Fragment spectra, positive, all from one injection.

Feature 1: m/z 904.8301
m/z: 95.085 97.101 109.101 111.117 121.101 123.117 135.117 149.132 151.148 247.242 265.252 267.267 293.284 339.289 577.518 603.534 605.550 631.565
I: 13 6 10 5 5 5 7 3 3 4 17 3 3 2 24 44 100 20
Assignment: [M+NH4]+ of TG 54:2, C57H106O6 (rule-based lipid annotation). Eluted at 4309 s.
Peak formulas, by exact mass: 631.565 C41H75O4+; 605.550 C39H73O4+; 603.534 C39H71O4+; 577.518 C37H69O4+; 265.252 C18H33O+; 247.242 C18H31+; 135.117 C10H15+; 123.117 C9H15+; 121.101 C9H13+; 111.117 C8H15+; 109.101 C8H13+; 97.101 C7H13+; 95.085 C7H11+

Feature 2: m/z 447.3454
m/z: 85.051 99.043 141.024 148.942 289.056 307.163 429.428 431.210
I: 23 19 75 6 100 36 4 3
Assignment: No annotation. Eluted at 4320 s.

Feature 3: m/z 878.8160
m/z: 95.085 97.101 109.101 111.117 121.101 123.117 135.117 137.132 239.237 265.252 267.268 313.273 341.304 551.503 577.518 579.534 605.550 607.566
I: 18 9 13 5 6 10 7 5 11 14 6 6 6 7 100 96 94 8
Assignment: triacylglycerol; TG 52:1; C55H104O6; [M+NH4]+. Eluted at 4323 s.
Peak formulas, by exact mass: 607.566 C39H75O4+; 605.550 C39H73O4+; 579.534 C37H71O4+; 577.518 C37H69O4+; 551.503 C35H67O4+; 341.304 C21H41O3+; 313.273 C19H37O3+; 267.268 C18H35O+; 265.252 C18H33O+; 239.237 C16H31O+; 137.132 C10H17+; 135.117 C10H15+; 123.117 C9H15+; 121.101 C9H13+; 111.117 C8H15+; 109.101 C8H13+; 97.101 C7H13+; 95.085 C7H11+

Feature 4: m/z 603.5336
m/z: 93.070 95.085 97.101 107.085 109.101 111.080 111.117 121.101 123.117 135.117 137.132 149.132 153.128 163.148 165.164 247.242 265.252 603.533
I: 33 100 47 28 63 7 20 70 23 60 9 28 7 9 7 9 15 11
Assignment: Likely formula C39H72O5 ([M+H-H2O]+, ion C39H71O4+). Eluted at 4325 s.
Peak formulas, by exact mass: 603.533 precursor; 265.252 C18H33O+; 247.242 C18H31+; 165.164 C12H21+; 163.148 C12H19+; 153.128 C10H17O+; 149.132 C11H17+; 137.132 C10H17+; 135.117 C10H15+; 123.117 C9H15+; 121.101 C9H13+; 111.117 C8H15+; 111.080 C7H11O+; 109.101 C8H13+; 107.085 C8H11+; 97.101 C7H13+; 95.085 C7H11+; 93.070 C7H9+

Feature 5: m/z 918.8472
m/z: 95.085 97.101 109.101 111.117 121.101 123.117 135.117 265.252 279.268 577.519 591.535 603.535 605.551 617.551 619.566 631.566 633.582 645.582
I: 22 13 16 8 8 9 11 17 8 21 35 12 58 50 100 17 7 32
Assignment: triacylglycerol; TG 55:2; C58H108O6; [M+NH4]+. Eluted at 4327 s.
Peak formulas, by exact mass: 645.582 C42H77O4+; 633.582 C41H77O4+; 631.566 C41H75O4+; 619.566 C40H75O4+; 617.551 C40H73O4+; 605.551 C39H73O4+; 603.535 C39H71O4+; 591.535 C38H71O4+; 577.519 C37H69O4+; 279.268 C19H35O+; 265.252 C18H33O+; 135.117 C10H15+; 123.117 C9H15+; 121.101 C9H13+; 111.117 C8H15+; 109.101 C8H13+; 97.101 C7H13+; 95.085 C7H11+

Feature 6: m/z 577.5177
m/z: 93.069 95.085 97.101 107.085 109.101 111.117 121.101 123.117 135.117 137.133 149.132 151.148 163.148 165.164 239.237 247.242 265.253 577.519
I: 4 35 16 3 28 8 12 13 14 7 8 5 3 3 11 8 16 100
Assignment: Ion formula C37H69O4+; adduct and structure open. Eluted at 4340 s.
Peak formulas, by exact mass: 577.519 precursor; 265.253 C18H33O+; 247.242 C18H31+; 239.237 C16H31O+; 165.164 C12H21+; 163.148 C12H19+; 151.148 C11H19+; 149.132 C11H17+; 137.133 C10H17+; 135.117 C10H15+; 123.117 C9H15+; 121.101 C9H13+; 111.117 C8H15+; 109.101 C8H13+; 107.085 C8H11+; 97.101 C7H13+; 95.085 C7H11+; 93.069 C7H9+

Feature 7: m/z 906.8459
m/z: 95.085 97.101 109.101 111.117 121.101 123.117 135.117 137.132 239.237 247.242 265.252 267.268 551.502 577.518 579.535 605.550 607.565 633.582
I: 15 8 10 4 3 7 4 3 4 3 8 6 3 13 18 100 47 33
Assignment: triacylglycerol; TG 54:1; C57H108O6; [M+NH4]+. Eluted at 4344 s.
Peak formulas, by exact mass: 633.582 C41H77O4+; 607.565 C39H75O4+; 605.550 C39H73O4+; 579.535 C37H71O4+; 577.518 C37H69O4+; 267.268 C18H35O+; 265.252 C18H33O+; 239.237 C16H31O+; 123.117 C9H15+; 109.101 C8H13+; 97.101 C7H13+; 95.085 C7H11+

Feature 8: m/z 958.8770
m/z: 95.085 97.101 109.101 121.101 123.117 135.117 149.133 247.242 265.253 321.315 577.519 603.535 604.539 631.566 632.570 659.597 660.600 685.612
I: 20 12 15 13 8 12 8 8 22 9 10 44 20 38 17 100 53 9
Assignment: [M+NH4]+ of TG 58:3, C61H112O6 (rule-based lipid annotation). Eluted at 4345 s.
Peak formulas, by exact mass: 685.612 C45H81O4+; 659.597 C43H79O4+; 631.566 C41H75O4+; 603.535 C39H71O4+; 577.519 C37H69O4+; 321.315 C22H41O+; 265.253 C18H33O+; 247.242 C18H31+; 149.133 C11H17+; 135.117 C10H15+; 123.117 C9H15+; 121.101 C9H13+; 109.101 C8H13+; 97.101 C7H13+; 95.085 C7H11+

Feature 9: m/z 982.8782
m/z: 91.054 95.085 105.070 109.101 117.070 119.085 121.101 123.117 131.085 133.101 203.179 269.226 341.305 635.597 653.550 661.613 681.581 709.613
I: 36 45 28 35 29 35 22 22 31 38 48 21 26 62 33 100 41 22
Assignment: triacylglycerol; TG 60:5; C63H112O6; [M+NH4]+. Eluted at 4347 s.
Peak formulas, by exact mass: 709.613 C47H81O4+; 681.581 C45H77O4+; 661.613 C43H81O4+; 653.550 C43H73O4+; 635.597 C41H79O4+; 341.305 C21H41O3+; 269.226 C20H29+; 203.179 C15H23+; 133.101 C10H13+; 131.085 C10H11+; 123.117 C9H15+; 121.101 C9H13+; 119.085 C9H11+; 117.070 C9H9+; 109.101 C8H13+; 105.070 C8H9+; 95.085 C7H11+; 91.054 C7H7+

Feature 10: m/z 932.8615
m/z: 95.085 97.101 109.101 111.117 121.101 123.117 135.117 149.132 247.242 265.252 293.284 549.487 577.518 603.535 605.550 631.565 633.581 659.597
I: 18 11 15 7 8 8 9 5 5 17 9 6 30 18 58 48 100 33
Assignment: triacylglycerol; TG 56:2; C59H110O6; [M+NH4]+. Eluted at 4348 s.
Peak formulas, by exact mass: 659.597 C43H79O4+; 633.581 C41H77O4+; 631.565 C41H75O4+; 605.550 C39H73O4+; 603.535 C39H71O4+; 577.518 C37H69O4+; 549.487 C35H65O4+; 293.284 C20H37O+; 265.252 C18H33O+; 247.242 C18H31+; 149.132 C11H17+; 135.117 C10H15+; 123.117 C9H15+; 121.101 C9H13+; 111.117 C8H15+; 109.101 C8H13+; 97.101 C7H13+; 95.085 C7H11+

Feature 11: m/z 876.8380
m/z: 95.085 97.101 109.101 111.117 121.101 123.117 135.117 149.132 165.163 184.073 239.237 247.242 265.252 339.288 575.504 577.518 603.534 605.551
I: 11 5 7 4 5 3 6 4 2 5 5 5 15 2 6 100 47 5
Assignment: C56H110NO5+ fits the precursor and fragments; [M+NH4]+ of C56H106O5. Structure not assigned. Eluted at 4360 s.
Peak formulas, by exact mass: 605.551 C39H73O4+; 577.518 C37H69O4+; 265.252 C18H33O+; 247.242 C18H31+; 239.237 C16H31O+; 135.117 C10H15+; 121.101 C9H13+; 109.101 C8H13+; 97.101 C7H13+; 95.085 C7H11+

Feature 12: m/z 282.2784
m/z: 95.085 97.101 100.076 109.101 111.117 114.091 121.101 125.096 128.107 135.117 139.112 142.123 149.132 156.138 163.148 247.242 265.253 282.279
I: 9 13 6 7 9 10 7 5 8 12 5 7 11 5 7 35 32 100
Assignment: Lipid FA 18:1 amide (C18H35NO, [M+H]+), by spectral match. Eluted at 4362 s.
Peak formulas, by exact mass: 282.279 precursor; 265.253 C18H33O+ loss of NH3; 247.242 C18H31+ loss of H2O + NH3; 156.138 C9H18NO+; 149.132 C11H17+; 142.123 C8H16NO+; 139.112 C9H15O+; 135.117 C10H15+; 128.107 C7H14NO+; 125.096 C8H13O+; 121.101 C9H13+; 114.091 C6H12NO+; 111.117 C8H15+; 109.101 C8H13+; 100.076 C5H10NO+; 97.101 C7H13+; 95.085 C7H11+

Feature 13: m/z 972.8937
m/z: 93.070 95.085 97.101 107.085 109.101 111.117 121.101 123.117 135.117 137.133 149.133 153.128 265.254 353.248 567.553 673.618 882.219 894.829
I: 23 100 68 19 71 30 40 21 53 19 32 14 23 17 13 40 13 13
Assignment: Likely formula C62H114O6 ([M+NH4]+, ion C62H118NO6+). Class: Glycerolipids. Eluted at 4369 s.
Peak formulas, by exact mass: 894.829 C59H108NO4+ loss of C3H10O2; 353.248 C24H33O2+; 153.128 C10H17O+; 149.133 C11H17+; 137.133 C10H17+; 135.117 C10H15+; 123.117 C9H15+; 121.101 C9H13+; 111.117 C8H15+; 109.101 C8H13+; 107.085 C8H11+; 97.101 C7H13+; 95.085 C7H11+; 93.070 C7H9+

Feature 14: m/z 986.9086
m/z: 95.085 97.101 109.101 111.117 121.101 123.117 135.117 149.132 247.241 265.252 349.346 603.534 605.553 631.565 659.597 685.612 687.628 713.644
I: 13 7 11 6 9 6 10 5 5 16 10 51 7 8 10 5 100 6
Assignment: triacylglycerol; TG 60:3; C63H116O6; [M+NH4]+. Eluted at 4382 s.
Peak formulas, by exact mass: 713.644 C47H85O4+; 687.628 C45H83O4+; 685.612 C45H81O4+; 659.597 C43H79O4+; 631.565 C41H75O4+; 603.534 C39H71O4+; 349.346 C24H45O+; 265.252 C18H33O+; 247.241 C18H31+; 149.132 C11H17+; 135.117 C10H15+; 123.117 C9H15+; 121.101 C9H13+; 111.117 C8H15+; 109.101 C8H13+; 97.101 C7H13+; 95.085 C7H11+

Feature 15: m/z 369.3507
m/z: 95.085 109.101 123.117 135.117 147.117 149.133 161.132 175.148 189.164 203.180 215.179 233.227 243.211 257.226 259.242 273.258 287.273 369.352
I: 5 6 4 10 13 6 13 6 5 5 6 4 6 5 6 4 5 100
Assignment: Ion formula C27H45+; adduct and structure open. Class: Steroids and steroid derivatives. Eluted at 4385 s.
Peak formulas, by exact mass: 369.352 precursor; 287.273 C21H35+ loss of C6H10; 273.258 C20H33+ loss of C7H12; 259.242 C19H31+; 257.226 C19H29+; 243.211 C18H27+; 233.227 C17H29+; 215.179 C16H23+; 203.180 C15H23+; 189.164 C14H21+; 175.148 C13H19+; 161.132 C12H17+; 149.133 C11H17+; 147.117 C11H15+; 135.117 C10H15+; 123.117 C9H15+; 109.101 C8H13+; 95.085 C7H11+

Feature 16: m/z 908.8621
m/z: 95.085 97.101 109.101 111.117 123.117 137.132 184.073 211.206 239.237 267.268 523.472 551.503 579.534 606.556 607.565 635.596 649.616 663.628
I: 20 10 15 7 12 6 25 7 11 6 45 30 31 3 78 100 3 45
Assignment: Level 3: TG 54:0 | C57H110O6 | [M+NH4]+. Only the total of carbons and double bonds is known. Eluted at 4389 s.
Peak formulas, by exact mass: 663.628 C43H83O4+; 635.596 C41H79O4+; 607.565 C39H75O4+; 579.534 C37H71O4+; 551.503 C35H67O4+; 523.472 C33H63O4+; 267.268 C18H35O+; 239.237 C16H31O+; 211.206 C14H27O+; 137.132 C10H17+; 123.117 C9H15+; 111.117 C8H15+; 109.101 C8H13+; 97.101 C7H13+; 95.085 C7H11+

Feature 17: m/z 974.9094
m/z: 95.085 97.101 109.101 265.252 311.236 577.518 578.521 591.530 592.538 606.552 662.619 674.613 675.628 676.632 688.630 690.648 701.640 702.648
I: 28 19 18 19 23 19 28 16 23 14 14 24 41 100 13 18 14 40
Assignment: triacylglycerol; TG 59:2; C62H116O6; [M+NH4]+. Eluted at 4400 s.
Peak formulas, by exact mass: 675.628 C44H83O4+; 577.518 C37H69O4+; 311.236 C22H31O+; 265.252 C18H33O+; 109.101 C8H13+; 97.101 C7H13+; 95.085 C7H11+

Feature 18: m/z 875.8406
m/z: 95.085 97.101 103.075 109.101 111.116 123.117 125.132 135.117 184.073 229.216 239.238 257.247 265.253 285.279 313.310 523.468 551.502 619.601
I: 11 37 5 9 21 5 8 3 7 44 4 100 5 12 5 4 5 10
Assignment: Likely formula C57H110O5 ([M+H]+, ion C57H111O5+). Class: Glycerolipids. Eluted at 4413 s.
Peak formulas, by exact mass: 619.601 C41H79O3+; 551.502 C35H67O4+; 313.310 C20H41O2+; 285.279 C18H37O2+; 265.253 C18H33O+; 257.247 C16H33O2+; 239.238 C16H31O+; 229.216 C14H29O2+; 125.132 C9H17+; 123.117 C9H15+; 111.116 C8H15+; 109.101 C8H13+; 103.075 C5H11O2+; 97.101 C7H13+; 95.085 C7H11+

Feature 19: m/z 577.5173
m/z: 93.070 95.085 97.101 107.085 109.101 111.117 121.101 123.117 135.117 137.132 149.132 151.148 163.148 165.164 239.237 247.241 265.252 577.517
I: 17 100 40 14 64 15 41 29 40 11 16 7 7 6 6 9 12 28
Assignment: Ion formula C37H69O4+; adduct and structure open. Eluted at 4418 s.
Peak formulas, by exact mass: 577.517 precursor; 265.252 C18H33O+; 247.241 C18H31+; 239.237 C16H31O+; 165.164 C12H21+; 163.148 C12H19+; 151.148 C11H19+; 149.132 C11H17+; 137.132 C10H17+; 135.117 C10H15+; 123.117 C9H15+; 121.101 C9H13+; 111.117 C8H15+; 109.101 C8H13+; 107.085 C8H11+; 97.101 C7H13+; 95.085 C7H11+; 93.070 C7H9+

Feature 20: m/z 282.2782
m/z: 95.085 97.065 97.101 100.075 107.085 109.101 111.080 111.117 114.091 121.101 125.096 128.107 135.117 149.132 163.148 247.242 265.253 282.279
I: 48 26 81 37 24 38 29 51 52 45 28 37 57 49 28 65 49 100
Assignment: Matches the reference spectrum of FA 18:1 amide: C18H35NO, ion [M+H]+. Eluted at 4425 s.
Peak formulas, by exact mass: 282.279 precursor; 265.253 C18H33O+ loss of NH3; 247.242 C18H31+ loss of H2O + NH3; 149.132 C11H17+; 135.117 C10H15+; 128.107 C7H14NO+; 125.096 C8H13O+; 121.101 C9H13+; 114.091 C6H12NO+; 111.117 C8H15+; 111.080 C7H11O+; 109.101 C8H13+; 107.085 C8H11+; 100.075 C5H10NO+; 97.101 C7H13+; 97.065 C6H9O+; 95.085 C7H11+

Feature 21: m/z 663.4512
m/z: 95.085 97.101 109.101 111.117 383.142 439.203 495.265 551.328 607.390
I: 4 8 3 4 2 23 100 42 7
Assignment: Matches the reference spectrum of Tris(2,4-di-tert-butylphenyl)phosphate. Formula C42H63O4P, ion [M+H]+, structure CC(C)(C)c1cc(C(C)(C)C)ccc1OP(=O)(Oc1ccc(C(C)(C)C)cc1C(C)(C)C)Oc1ccc(C(C)(C)C)cc1C(C)(C)C. Eluted at 4455 s.
Peak formulas, by exact mass: 607.390 C38H56O4P+ loss of C4H8; 551.328 C34H48O4P+; 495.265 C30H40O4P+; 439.203 C26H32O4P+; 383.142 C22H24O4P+

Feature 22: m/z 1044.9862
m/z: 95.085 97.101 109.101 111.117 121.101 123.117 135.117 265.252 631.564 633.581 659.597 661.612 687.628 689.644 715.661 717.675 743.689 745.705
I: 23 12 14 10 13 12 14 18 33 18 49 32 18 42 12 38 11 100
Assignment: Ion formula probably C67H130NO6+. Eluted at 4477 s.
Peak formulas, by exact mass: 745.705 C49H93O4+; 743.689 C49H91O4+; 717.675 C47H89O4+; 715.661 C47H87O4+; 689.644 C45H85O4+; 687.628 C45H83O4+; 661.612 C43H81O4+; 659.597 C43H79O4+; 633.581 C41H77O4+; 631.564 C41H75O4+; 265.252 C18H33O+; 135.117 C10H15+; 123.117 C9H15+; 121.101 C9H13+; 111.117 C8H15+; 109.101 C8H13+; 97.101 C7H13+; 95.085 C7H11+

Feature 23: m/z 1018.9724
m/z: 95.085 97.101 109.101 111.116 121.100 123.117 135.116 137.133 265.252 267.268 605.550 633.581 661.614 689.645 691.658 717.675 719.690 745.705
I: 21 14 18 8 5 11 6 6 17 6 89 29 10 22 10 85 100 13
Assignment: [M+NH4]+ of TG 62:1, C65H124O6 (rule-based lipid annotation). Eluted at 4484 s.
Peak formulas, by exact mass: 745.705 C49H93O4+; 719.690 C47H91O4+; 717.675 C47H89O4+; 691.658 C45H87O4+; 689.645 C45H85O4+; 661.614 C43H81O4+; 633.581 C41H77O4+; 605.550 C39H73O4+; 267.268 C18H35O+; 265.252 C18H33O+; 137.133 C10H17+; 135.116 C10H15+; 123.117 C9H15+; 121.100 C9H13+; 111.116 C8H15+; 109.101 C8H13+; 97.101 C7H13+; 95.085 C7H11+

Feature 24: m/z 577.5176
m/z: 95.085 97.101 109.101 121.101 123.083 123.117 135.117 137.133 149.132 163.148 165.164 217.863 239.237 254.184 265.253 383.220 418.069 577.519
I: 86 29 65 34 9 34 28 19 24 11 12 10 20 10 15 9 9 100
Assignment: Ion formula C37H69O4+; adduct and structure open. Eluted at 4489 s.
Peak formulas, by exact mass: 577.519 precursor; 265.253 C18H33O+; 239.237 C16H31O+; 165.164 C12H21+; 163.148 C12H19+; 149.132 C11H17+; 137.133 C10H17+; 135.117 C10H15+; 123.117 C9H15+; 121.101 C9H13+; 109.101 C8H13+; 97.101 C7H13+; 95.085 C7H11+

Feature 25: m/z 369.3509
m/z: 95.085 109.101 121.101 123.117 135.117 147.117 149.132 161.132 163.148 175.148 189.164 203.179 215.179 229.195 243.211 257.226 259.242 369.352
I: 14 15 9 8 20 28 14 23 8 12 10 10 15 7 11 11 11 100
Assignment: Ion formula C27H45+; adduct and structure open. Class: Steroids and steroid derivatives. Eluted at 4523 s.
Peak formulas, by exact mass: 369.352 precursor; 259.242 C19H31+; 257.226 C19H29+; 243.211 C18H27+; 229.195 C17H25+; 215.179 C16H23+; 203.179 C15H23+; 189.164 C14H21+; 175.148 C13H19+; 163.148 C12H19+; 161.132 C12H17+; 149.132 C11H17+; 147.117 C11H15+; 135.117 C10H15+; 123.117 C9H15+; 121.101 C9H13+; 109.101 C8H13+; 95.085 C7H11+

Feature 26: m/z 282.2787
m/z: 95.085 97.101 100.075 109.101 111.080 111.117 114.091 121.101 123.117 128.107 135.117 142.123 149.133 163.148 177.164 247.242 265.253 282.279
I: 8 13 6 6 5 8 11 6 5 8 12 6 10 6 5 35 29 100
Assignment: [M+H]+ of FA 18:1 amide, C18H35NO; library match, given at the level the spectrum supports. Double-bond position and branching are not determined. Eluted at 4543 s.
Peak formulas, by exact mass: 282.279 precursor; 265.253 C18H33O+ loss of NH3; 247.242 C18H31+ loss of H2O + NH3; 149.133 C11H17+; 142.123 C8H16NO+; 135.117 C10H15+; 128.107 C7H14NO+; 123.117 C9H15+; 121.101 C9H13+; 114.091 C6H12NO+; 111.117 C8H15+; 111.080 C7H11O+; 109.101 C8H13+; 100.075 C5H10NO+; 97.101 C7H13+; 95.085 C7H11+

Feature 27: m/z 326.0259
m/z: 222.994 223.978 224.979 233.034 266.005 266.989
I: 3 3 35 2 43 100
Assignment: Ion C12H12N3O4S2+; neutral C12H11N3O4S2, RDBE 9; structure open. Eluted at 4580 s.
Peak formulas, by exact mass: 266.989 C10H7N2O3S2+ loss of C2H5NO; 266.005 C10H8N3O2S2+ loss of C2H4O2; 224.979 C8H5N2O2S2+

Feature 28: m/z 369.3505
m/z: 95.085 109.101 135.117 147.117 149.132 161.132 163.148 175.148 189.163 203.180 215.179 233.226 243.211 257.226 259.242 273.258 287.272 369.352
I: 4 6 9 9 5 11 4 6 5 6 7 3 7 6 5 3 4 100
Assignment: Ion formula C27H45+; adduct and structure open. Class: Steroids and steroid derivatives. Eluted at 4583 s.
Peak formulas, by exact mass: 369.352 precursor; 287.272 C21H35+ loss of C6H10; 273.258 C20H33+ loss of C7H12; 259.242 C19H31+; 257.226 C19H29+; 243.211 C18H27+; 233.226 C17H29+; 215.179 C16H23+; 203.180 C15H23+; 189.163 C14H21+; 175.148 C13H19+; 163.148 C12H19+; 161.132 C12H17+; 149.132 C11H17+; 147.117 C11H15+; 135.117 C10H15+; 109.101 C8H13+; 95.085 C7H11+

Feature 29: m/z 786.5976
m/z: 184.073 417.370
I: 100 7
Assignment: Ion formula C44H85NO8P+; adduct and structure open. Class: Glycerophospholipids. Eluted at 4586 s.
Peak formulas, by exact mass: 184.073 C5H15NO4P+

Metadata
Sample origin: Homo sapiens
Acquired on: LTQ Orbitrap Velos
Study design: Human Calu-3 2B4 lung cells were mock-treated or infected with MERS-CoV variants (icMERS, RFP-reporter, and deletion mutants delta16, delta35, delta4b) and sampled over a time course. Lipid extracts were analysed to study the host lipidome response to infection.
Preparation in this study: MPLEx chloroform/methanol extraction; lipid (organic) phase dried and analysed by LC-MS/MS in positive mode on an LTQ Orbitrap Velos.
Method: lipidomics, positive mode
Material: Calu-3 2B4 cells
Time: 12 hours
Treatment: MERS-CoV expressing RFP infection
Data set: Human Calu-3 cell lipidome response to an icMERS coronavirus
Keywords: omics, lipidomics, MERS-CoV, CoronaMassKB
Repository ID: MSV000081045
